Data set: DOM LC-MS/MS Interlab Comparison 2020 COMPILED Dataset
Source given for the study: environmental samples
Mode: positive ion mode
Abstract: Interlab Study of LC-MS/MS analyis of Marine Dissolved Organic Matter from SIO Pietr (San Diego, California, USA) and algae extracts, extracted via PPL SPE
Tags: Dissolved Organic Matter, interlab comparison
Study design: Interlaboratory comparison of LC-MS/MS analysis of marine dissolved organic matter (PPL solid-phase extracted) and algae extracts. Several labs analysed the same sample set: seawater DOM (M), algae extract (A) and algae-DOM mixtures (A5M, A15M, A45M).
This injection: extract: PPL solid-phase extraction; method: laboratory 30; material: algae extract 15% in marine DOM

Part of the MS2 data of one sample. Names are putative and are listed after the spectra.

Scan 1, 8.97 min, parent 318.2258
+++ 40-100% at m/z 223.1679 [C14H23O2+ (loss of C2H9NO3)] 191.1419 [C13H19O+] 173.1315 [C13H17+].
++ 10-40% at m/z 81.0694 [C6H9+] 269.1734 [C15H25O4+ (loss of CH7NO)] 95.0849 [C7H11+] 237.1469 [C14H21O3+ (loss of C2H11NO2)] 219.1368 [C14H19O2+ (loss of C2H13NO3)].
+ 0-10% at m/z 125.0590 [C7H9O2+] 149.1317 [C11H17+] 251.1628 [C15H23O3+ (loss of CH9NO2)] 193.1577 [C13H21O+] 109.1006 [C8H13+] 301.1994 [C16H29O5+ (loss of NH3)] 139.0747 [C8H11O2+] 107.0849 [C8H11+] 175.1471 [C13H19+] 163.1470 [C12H19+] 131.0848 [C10H11+] 147.1160 [C11H15+] 67.0539 [C5H7+] 209.1526 [C13H21O2+].
Scan 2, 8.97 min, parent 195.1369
+++ 40-100% at m/z 195.1367 [C12H19O2+ (precursor)] 83.0486 [C5H7O+] 81.0694 [C6H9+] 107.0849 [C8H11+ (loss of C4H8O2)] 135.1161 [C10H15+ (loss of C2H4O2)].
++ 10-40% at m/z 93.0694 [C7H9+] 111.0434 [C6H7O2+ (loss of C6H12)] 79.0538 [C6H7+] 95.0850 [C7H11+] 67.0540 [C5H7+] 177.1263 [C12H17O+ (loss of H2O)] 159.1159 [C12H15+ (loss of 2 H2O)] 97.0642 [C6H9O+ (loss of C6H10O)] 149.1317 [C11H17+ (loss of CH2O2)] 125.0954 [C8H13O+ (loss of C4H6O)] 99.0798 [C6H11O+ (loss of C6H8O)] 133.1005 [C10H13+ (loss of C2H6O2)] 121.1004 [C9H13+ (loss of C3H6O2)] 117.0692 [C9H9+ (loss of C3H10O2)] 131.0848 [C10H11+ (loss of C2H8O2)] 91.0537 [C7H7+] 95.0486 [C6H7O+].
Scan 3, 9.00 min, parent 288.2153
+++ 40-100% at m/z 106.0857 242.1453.
++ 10-40% at m/z 88.0752 221.1524 [C14H21O2+ (loss of CH9NO2)] 224.1348 57.0699 [C4H9+] 71.0852 [C5H11+] 168.1454 193.1575 [C13H21O+ (loss of C2H9NO3)] 239.1628 [C14H23O3+ (loss of CH7NO)] 196.1404 253.1781 [C15H25O3+ (loss of H2O + NH3)] 85.1006 [C6H13+] 70.0648 111.0434 [C6H7O2+].
+ 0-10% at m/z 115.0383 [C5H7O3+] 241.1422 206.1246 167.1424 [C11H19O+] 257.1738 [C14H25O4+ (loss of CH5N)] 99.0800 [C6H11O+] 270.2770.

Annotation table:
1 (318.2258): The ion is C16H32NO5+.
2 (195.1369): The ion is C12H19O2+. Possibly formed in the source.
3 (288.2153): The ion is C15H30NO4+.
